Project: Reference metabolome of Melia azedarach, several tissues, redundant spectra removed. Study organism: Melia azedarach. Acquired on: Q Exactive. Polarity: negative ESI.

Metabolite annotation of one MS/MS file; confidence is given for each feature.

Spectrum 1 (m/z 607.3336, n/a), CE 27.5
57.0344; 9% "C3H5O-" | 59.0138; 100% "C2H3O2-" | 71.0138; 35% "C3H3O2-" | 73.0296; 11% "C3H5O2-" | 83.0137; 7% "C4H3O2-" | 85.0296; 21% "C4H5O2-" | 89.0243; 7% "C3H5O3-" | 95.0141; 4% "C5H3O2-" | 99.0087; 4% "C4H3O3-" | 101.0244; 20% "C4H5O3-" | 113.0245; 25% "C5H5O3-" | 161.0457; 12% "C6H9O5-" | 359.2785; 7% | 433.2819; 8% "C22H41O8-" | 503.3227; 100% "C26H47O9-" | 504.3215; 8% | 521.3326; 29% | 563.3448; 12% "C28H51O11- (loss of CO2)"
Result: C29H51O13-; most likely C29H52O13 as [M-H]-. No structure assigned. Estimated probability 0.93.

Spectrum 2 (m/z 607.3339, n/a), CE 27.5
59.0138; 88% "C2H3O2-" | 61.9883; 5% | 71.0139; 8% "C3H3O2-" | 73.0294; 5% "C3H5O2-" | 85.0296; 4% "C4H5O2-" | 101.0244; 8% "C4H5O3-" | 563.3434; 100% "C28H51O11- (loss of CO2)" | 564.3470; 8%
Result: Ion formula C29H51O13-; adduct and structure open. Estimated probability 0.95.

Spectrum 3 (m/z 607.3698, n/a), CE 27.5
57.0345; 4% "C3H5O-" | 59.0138; 40% "C2H3O2-" | 61.9883; 12% | 71.0138; 15% "C3H3O2-" | 73.0294; 15% "C3H5O2-" | 83.0139; 7% "C4H3O2-" | 85.0295; 19% "C4H5O2-" | 89.0244; 5% "C3H5O3-" | 99.0451; 2% "C5H7O2-" | 101.0244; 11% "C4H5O3-" | 103.0401; 37% "C4H7O3-" | 113.0245; 4% "C5H5O3-" | 119.0351; 2% "C4H7O4-" | 121.0297; 4% "C7H5O2-" | 147.0451; 3% "C9H7O2-" | 247.0818; 3% | 265.0926; 16% | 299.2593; 3% "C18H35O3-" | 307.1032; 26% | 359.2798; 4% | 563.3425; 3% | 607.3700; 100% "precursor"
Result: Ion formula C30H55O12-; adduct and structure open. Estimated probability 1.00.

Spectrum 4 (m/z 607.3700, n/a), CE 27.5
57.0345; 4% "C3H5O-" | 59.0138; 48% "C2H3O2-" | 61.9883; 12% | 71.0138; 17% "C3H3O2-" | 73.0295; 17% "C3H5O2-" | 78.9592; 2% | 83.0138; 8% "C4H3O2-" | 85.0295; 22% "C4H5O2-" | 89.0244; 7% "C3H5O3-" | 101.0244; 14% "C4H5O3-" | 103.0401; 39% "C4H7O3-" | 113.0244; 5% "C5H5O3-" | 119.0350; 2% "C4H7O4-" | 121.0296; 6% "C7H5O2-" | 147.0451; 3% "C9H7O2-" | 247.0819; 4% | 265.0927; 17% "C10H17O8-" | 299.2596; 3% "C18H35O3-" | 307.1033; 29% "C12H19O9-" | 359.2805; 5% "C20H39O5-" | 563.3416; 4% | 607.3704; 100% "precursor"
Result: Ion formula C30H55O12-; adduct and structure open. Estimated probability 1.00.

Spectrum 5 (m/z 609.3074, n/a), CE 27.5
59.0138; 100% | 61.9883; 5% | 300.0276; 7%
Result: No annotation.

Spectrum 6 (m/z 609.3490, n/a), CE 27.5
57.0345; 6% "C3H5O-" | 59.0138; 100% "C2H3O2-" | 61.9883; 17% | 71.0138; 35% "C3H3O2-" | 73.0295; 14% "C3H5O2-" | 83.0140; 6% "C4H3O2-" | 85.0294; 14% "C4H5O2-" | 89.0242; 9% "C3H5O3-" | 101.0244; 20% "C4H5O3-" | 113.0245; 16% "C5H5O3-" | 161.0457; 7% "C6H9O5-" | 255.0309; 5% | 271.0251; 12% | 300.0281; 20% | 301.0356; 7% | 361.2972; 7% "C20H41O5-" | 465.2718; 5% "C22H41O10-" | 505.3382; 98% "C26H49O9-" | 506.3439; 6% | 523.3486; 11% "C26H51O10- (loss of C3H2O3)" | 565.3472; 4% | 609.3506; 46% "precursor"
Result: Ion formula C29H53O13-; adduct and structure open. Estimated probability 0.95.

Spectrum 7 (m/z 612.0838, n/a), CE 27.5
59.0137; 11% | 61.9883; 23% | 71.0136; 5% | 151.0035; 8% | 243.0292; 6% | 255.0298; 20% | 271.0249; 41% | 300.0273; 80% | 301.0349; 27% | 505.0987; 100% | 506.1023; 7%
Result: Unknown.

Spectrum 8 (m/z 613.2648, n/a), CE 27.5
59.0138; 41% "C2H3O2-" | 83.0502; 5% "C5H7O-" | 85.0295; 16% "C4H5O2-" | 99.0452; 76% "C5H7O2-" | 133.0660; 5% "C9H9O-" | 159.0814; 6% "C11H11O-" | 171.0815; 6% "C12H11O-" | 187.1123; 5% | 199.0764; 5% "C13H11O2-" | 215.1077; 22% "C14H15O2-" | 365.1748; 5% | 401.2337; 7% "C24H33O5-" | 483.2782; 5% "C29H39O6-" | 495.2401; 15% "C29H35O7-" | 509.2550; 22% "C30H37O7-" | 527.2651; 34% "C30H39O8- (loss of C3H2O3)" | 537.2507; 5% "C31H37O8- (loss of C2H4O3)" | 551.2653; 13% "C32H39O8- (loss of CH2O3)" | 569.2786; 42% "C32H41O9- (loss of CO2)" | 571.2545; 14% "C31H39O10- (loss of C2H2O)" | 595.2545; 5% "C33H39O10- (loss of H2O)" | 613.2647; 100% "precursor"
Result: C33H41O11-; most likely C33H42O11 as [M-H]-. No structure assigned. Estimated probability 0.98.

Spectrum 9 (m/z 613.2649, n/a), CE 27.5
59.0138; 39% "C2H3O2-" | 85.0295; 7% "C4H5O2-" | 99.0452; 100% "C5H7O2-" | 121.0296; 9% "C7H5O2-" | 133.0659; 7% "C9H9O-" | 147.0816; 5% "C10H11O-" | 215.1073; 5% | 295.1569; 6% "C16H23O5-" | 401.2333; 9% "C24H33O5-" | 427.2137; 8% "C25H31O6-" | 473.2567; 5% "C27H37O7-" | 483.2735; 8% | 509.2544; 34% "C30H37O7-" | 527.2646; 54% | 531.2398; 6% "C32H35O7- (loss of CH6O4)" | 551.2650; 17% "C32H39O8- (loss of CH2O3)" | 569.2764; 92% "C32H41O9- (loss of CO2)" | 570.2805; 11% | 571.2537; 14% | 581.2772; 8% | 595.2538; 8% | 613.2648; 97% "precursor"
Result: C33H41O11-; most likely C33H42O11 as [M-H]-. No structure assigned. Estimated probability 0.99.

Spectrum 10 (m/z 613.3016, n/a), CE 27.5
59.0127; 15% | 59.0161; 4% | 85.0282; 26% | 99.0437; 29% | 227.1075; 7% "C15H15O2-" | 259.1340; 9% "C16H19O3-" | 413.2330; 5% | 541.2791; 6% | 571.2911; 63% "C32H43O9- (loss of C2H2O)" | 572.2938; 7% | 613.3019; 100% "precursor"
Result: C34H45O10-; most likely C34H46O10 as [M-H]-. No structure assigned. Estimated probability 0.98.

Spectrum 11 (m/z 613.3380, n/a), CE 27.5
59.0138; 100% "C2H3O2-" | 553.3167; 16%
Result: Ion formula C35H49O9-; adduct and structure open. Estimated probability 0.96.

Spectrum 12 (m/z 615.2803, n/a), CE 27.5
59.0138; 13% "C2H3O2-" | 83.0500; 5% "C5H7O-" | 99.0452; 100% "C5H7O2-" | 121.0295; 4% "C7H5O2-" | 411.2170; 13% | 429.2287; 12% "C25H33O6-" | 447.2392; 10% "C25H35O7-" | 493.2607; 7% "C30H37O6-" | 511.2696; 14% | 529.2800; 47% | 530.2841; 5% | 533.2387; 5% | 555.2595; 5% | 573.2706; 29% "C31H41O10- (loss of C2H2O)" | 597.2692; 8% | 615.2806; 26% "precursor"
Result: C33H43O11-; most likely C33H44O11 as [M-H]-. No structure assigned. Estimated probability 0.97.

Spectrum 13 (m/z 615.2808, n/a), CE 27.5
59.0138; 25% "C2H3O2-" | 85.0293; 7% "C4H5O2-" | 87.0452; 5% "C4H7O2-" | 99.0452; 100% "C5H7O2-" | 111.0453; 6% "C6H7O2-" | 133.0663; 5% "C9H9O-" | 153.0561; 6% "C8H9O3-" | 173.0972; 9% "C12H13O-" | 363.1956; 4% | 411.2173; 7% | 429.2276; 19% | 475.2490; 4% "C30H35O5-" | 493.2591; 10% | 511.2695; 37% | 515.2258; 5% | 529.2799; 15% | 553.2788; 4% | 571.2830; 7% | 583.2551; 6% "C32H39O10- (loss of CH4O)" | 615.2802; 67% "precursor"
Result: C33H43O11-; most likely C33H44O11 as [M-H]-. No structure assigned. Estimated probability 0.97.

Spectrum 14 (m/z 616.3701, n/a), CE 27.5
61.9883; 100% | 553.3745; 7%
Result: Unknown.

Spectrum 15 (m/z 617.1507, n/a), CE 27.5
59.0138; 8% "C2H3O2-" | 85.0294; 20% "C4H5O2-" | 96.9600; 5% | 101.0243; 17% "C4H5O3-" | 103.0400; 7% "C4H7O3-" | 119.0500; 6% "C8H7O-" | 129.0194; 98% "C5H5O4-" | 134.0374; 12% "C8H6O2-•" | 147.0299; 100% "C5H7O5-" | 150.0322; 13% "C8H6O3-•" | 163.0398; 7% "C9H7O3-" | 165.0556; 9% "C9H9O3-" | 193.0505; 16% "C10H9O4-" | 195.0665; 5% "C10H11O4-" | 293.0670; 5% "C14H13O7-" | 403.1398; 4% "C21H23O8-" | 491.1721; 5%
Result: Tentative composition C29H29O15-. Estimated probability 0.58.

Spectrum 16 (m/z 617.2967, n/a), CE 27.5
59.0138; 100% "C2H3O2-" | 85.0295; 8% "C4H5O2-" | 87.0452; 7% "C4H7O2-" | 99.0452; 20% "C5H7O2-" | 171.1025; 4% "C9H15O3-" | 469.2609; 6% "C28H37O6-" | 557.2752; 20% | 585.2730; 5% "C32H41O10- (loss of CH4O)"
Result: Ion formula C33H45O11-; adduct and structure open. Estimated probability 0.97.

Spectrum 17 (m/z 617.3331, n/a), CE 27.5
59.0138; 78% "C2H3O2-" | 99.0452; 100% "C5H7O2-" | 141.0558; 8% "C7H9O3-" | 147.0453; 10% "C9H7O2-" | 443.2437; 7% "C26H35O6-" | 461.2548; 6% "C26H37O7-" | 525.2853; 11% | 557.3126; 8% "C32H45O8- (loss of C2H4O2)" | 575.3242; 9% "C32H47O9- (loss of C2H2O)"
Result: C34H49O10-; most likely C34H50O10 as [M-H]-. No structure assigned. Estimated probability 0.91.

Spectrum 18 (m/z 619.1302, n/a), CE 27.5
85.0295; 9% "C4H5O2-" | 101.0244; 7% "C4H5O3-" | 103.0401; 6% "C4H7O3-" | 129.0195; 50% "C5H5O4-" | 147.0300; 100% "C5H7O5-" | 179.0351; 4% "C9H7O4-" | 309.0615; 8% "C14H13O8-"
Result: Tentative composition C28H27O16-. Estimated probability 0.73.

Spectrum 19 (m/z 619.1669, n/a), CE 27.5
59.0138; 28% "C2H3O2-" | 71.0138; 16% "C3H3O2-" | 85.0294; 11% "C4H5O2-" | 89.0245; 10% "C3H5O3-" | 96.9602; 10% | 97.0296; 11% "C5H5O2-" | 101.0241; 11% "C4H5O3-" | 115.0402; 14% "C5H7O3-" | 121.0295; 14% "C7H5O2-" | 251.0715; 13% "C16H11O3-" | 267.0659; 24% | 279.0660; 21% | 282.0899; 14% "C17H14O4-•" | 294.0532; 11% "C17H10O5-•" | 309.0769; 12% "C18H13O5-" | 323.0564; 20% "C18H11O6-" | 326.0799; 10% | 338.0792; 24% | 341.1028; 66% "C19H17O6-" | 353.1028; 100% "C20H17O6-" | 371.1136; 14% "C20H19O7-" | 575.2451; 9%
Result: C29H31O15-; most likely C29H32O15 as [M-H]-. No structure assigned. Estimated probability 0.97.

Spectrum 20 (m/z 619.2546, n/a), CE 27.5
59.0138; 5% "C2H3O2-" | 103.0553; 5% "C8H7-" | 147.0452; 100% "C9H7O2-" | 471.2743; 7% | 619.2542; 89% "precursor"
Result: C35H39O10-; most likely C35H40O10 as [M-H]-. No structure assigned. Class: Prenol lipids. Estimated probability 0.99.

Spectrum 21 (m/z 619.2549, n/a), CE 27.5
59.0138; 12% "C2H3O2-" | 99.0454; 3% "C5H7O2-" | 103.0555; 4% "C8H7-" | 147.0452; 83% "C9H7O2-" | 619.2540; 100% "precursor"
Result: C35H39O10-; most likely C35H40O10 as [M-H]-. No structure assigned. Class: Prenol lipids. Estimated probability 0.98.

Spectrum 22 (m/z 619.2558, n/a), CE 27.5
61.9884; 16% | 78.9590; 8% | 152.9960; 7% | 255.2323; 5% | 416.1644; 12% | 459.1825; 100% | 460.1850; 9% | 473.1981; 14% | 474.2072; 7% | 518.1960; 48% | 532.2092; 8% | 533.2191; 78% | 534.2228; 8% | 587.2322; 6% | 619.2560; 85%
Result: Unassigned.

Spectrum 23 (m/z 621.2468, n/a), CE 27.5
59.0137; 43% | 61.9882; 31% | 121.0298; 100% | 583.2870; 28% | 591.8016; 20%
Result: No annotation.

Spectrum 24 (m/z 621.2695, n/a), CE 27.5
59.0138; 14% "C2H3O2-" | 61.9883; 5% | 121.0296; 90% "C7H5O2-" | 123.0453; 4% "C7H7O2-" | 413.2330; 5% | 561.2491; 5% "C33H37O8- (loss of C2H4O2)" | 579.2596; 35% "C33H39O9- (loss of C2H2O)" | 621.2700; 100% "precursor"
Result: C35H41O10-; most likely C35H42O10 as [M-H]-. No structure assigned. Class: Prenol lipids. Estimated probability 0.97.

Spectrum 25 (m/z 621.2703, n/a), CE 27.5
59.0138; 10% "C2H3O2-" | 121.0296; 100% "C7H5O2-" | 561.2487; 10% | 579.2600; 22% "C33H39O9- (loss of C2H2O)" | 621.2691; 76% "precursor"
Result: Ion formula C35H41O10-; adduct and structure open. Class: Prenol lipids. Estimated probability 0.99.
